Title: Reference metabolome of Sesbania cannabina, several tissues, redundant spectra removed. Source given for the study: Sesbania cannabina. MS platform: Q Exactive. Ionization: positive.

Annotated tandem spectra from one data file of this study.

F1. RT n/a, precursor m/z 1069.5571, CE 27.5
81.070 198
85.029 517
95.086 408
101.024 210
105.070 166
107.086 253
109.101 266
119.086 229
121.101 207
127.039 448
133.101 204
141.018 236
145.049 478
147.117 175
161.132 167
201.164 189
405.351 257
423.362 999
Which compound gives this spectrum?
[M+H]+ of C54H84O21: Soyasaponin bg, CC1=C(O)C(=O)CC(OC2CC(C)(C)CC3C4=CCC5C6(C)CCC(OC7OC(C(=O)O)C(O)C(O)C7OC7OC(CO)C(O)C(O)C7OC7OC(C)C(O)C(O)C7O)C(C)(CO)C6CCC5(C)C4(C)CCC23C)O1, or an isomer much like it.
Chance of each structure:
Soyasaponin bg, CC1=C(O)C(=O)CC(OC2CC(C)(C)CC3C4=CCC5C6(C)CCC(OC7OC(C(=O)O)C(O)C(O)C7OC7OC(CO)C(O)C(O)C7OC7OC(C)C(O)C(O)C7O)C(C)(CO)C6CCC5(C)C4(C)CCC23C)O1 as [M+H]+, p=0.22
Primulic acid, CC1OC(OC2C(OC3CCC4(C)C(CCC5(C)C4CC=C4C6CC(C)(C)CCC6(CO)C(O)CC45C)C3(C)C)OC(C(=O)O)C(OC3OC(COC4OC(CO)C(O)C(O)C4O)C(O)C(O)C3O)C2O)C(O)C(O)C1O as [M+H-2H2O]+, p=0.03
other, p=0.75
Peaks:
81.070 = C6H9+
85.029 = C4H5O2+
95.086 = C7H11+
101.024 = C4H5O3+
105.070 = C8H9+
107.086 = C8H11+
109.101 = C8H13+
119.086 = C9H11+
121.101 = C9H13+
127.039 = C6H7O3+
133.101 = C10H13+
141.018 = C6H5O4+
145.049 = C6H9O4+
147.117 = C11H15+
161.132 = C12H17+
201.164 = C15H21+
405.351 = C30H45+
423.362 = C30H47O+

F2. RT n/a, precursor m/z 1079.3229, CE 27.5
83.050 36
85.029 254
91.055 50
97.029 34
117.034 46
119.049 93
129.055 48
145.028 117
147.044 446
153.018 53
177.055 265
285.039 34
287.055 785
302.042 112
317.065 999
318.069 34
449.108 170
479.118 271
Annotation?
Ion formula C49H59O27+; adduct and structure open. Likely class: Flavonoids.
Peaks:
85.029 = C4H5O2+
91.055 = C7H7+
117.034 = C8H5O+
119.049 = C8H7O+
129.055 = C6H9O3+
145.028 = C9H5O2+
147.044 = C9H7O2+
153.018 = C7H5O4+
177.055 = C10H9O3+
287.055 = C15H11O6+
302.042 = C15H10O7+•
317.065 = C16H13O7+
449.108 = C21H21O11+
479.118 = C22H23O12+

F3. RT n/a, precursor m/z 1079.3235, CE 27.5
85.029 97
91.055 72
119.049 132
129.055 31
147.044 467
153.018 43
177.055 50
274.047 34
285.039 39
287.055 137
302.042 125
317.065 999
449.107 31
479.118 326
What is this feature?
Ion formula C49H59O27+; adduct and structure open. Likely class: Flavonoids.
Peaks:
85.029 = C4H5O2+
91.055 = C7H7+
119.049 = C8H7O+
147.044 = C9H7O2+
153.018 = C7H5O4+
177.055 = C10H9O3+
287.055 = C15H11O6+
302.042 = C15H10O7+•
317.065 = C16H13O7+
479.118 = C22H23O12+

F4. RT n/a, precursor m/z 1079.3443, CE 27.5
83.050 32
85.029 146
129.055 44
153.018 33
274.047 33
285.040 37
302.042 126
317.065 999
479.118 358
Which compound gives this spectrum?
No confident match or formula.

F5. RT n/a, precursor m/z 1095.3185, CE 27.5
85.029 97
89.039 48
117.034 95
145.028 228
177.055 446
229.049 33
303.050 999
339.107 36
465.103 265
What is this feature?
Ion formula C49H59O28+; adduct and structure open. Likely class: Flavonoids.
Peaks:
85.029 = C4H5O2+
89.039 = C7H5+
117.034 = C8H5O+
145.028 = C9H5O2+
177.055 = C10H9O3+
303.050 = C15H11O7+
465.103 = C21H21O12+

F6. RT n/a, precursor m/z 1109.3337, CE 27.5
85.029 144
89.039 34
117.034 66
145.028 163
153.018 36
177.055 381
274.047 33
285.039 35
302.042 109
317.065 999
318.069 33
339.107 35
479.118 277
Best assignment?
Ion formula C50H61O28+; adduct and structure open. Likely class: Flavonoids.
Peaks:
85.029 = C4H5O2+
117.034 = C8H5O+
145.028 = C9H5O2+
177.055 = C10H9O3+
302.042 = C15H10O7+•
317.065 = C16H13O7+
479.118 = C22H23O12+

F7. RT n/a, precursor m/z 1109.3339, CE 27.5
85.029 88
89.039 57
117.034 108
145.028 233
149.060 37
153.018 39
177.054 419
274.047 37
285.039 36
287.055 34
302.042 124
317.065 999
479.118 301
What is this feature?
Ion formula C50H61O28+; adduct and structure open. Likely class: Flavonoids.
Peaks:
85.029 = C4H5O2+
89.039 = C7H5+
117.034 = C8H5O+
145.028 = C9H5O2+
177.054 = C10H9O3+
302.042 = C15H10O7+•
317.065 = C16H13O7+
479.118 = C22H23O12+

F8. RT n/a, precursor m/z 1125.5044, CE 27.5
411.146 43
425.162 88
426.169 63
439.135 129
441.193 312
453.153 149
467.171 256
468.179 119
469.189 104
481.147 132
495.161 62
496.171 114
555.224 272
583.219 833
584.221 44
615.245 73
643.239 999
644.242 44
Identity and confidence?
No annotation.

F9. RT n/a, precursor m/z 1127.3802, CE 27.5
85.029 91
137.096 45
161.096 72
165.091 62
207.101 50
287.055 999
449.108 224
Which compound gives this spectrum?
No confident match or formula.

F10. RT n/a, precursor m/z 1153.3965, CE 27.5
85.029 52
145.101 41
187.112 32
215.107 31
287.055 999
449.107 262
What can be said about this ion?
Unassigned.

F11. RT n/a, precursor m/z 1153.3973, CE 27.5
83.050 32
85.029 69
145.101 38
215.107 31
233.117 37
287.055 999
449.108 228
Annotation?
Unknown.
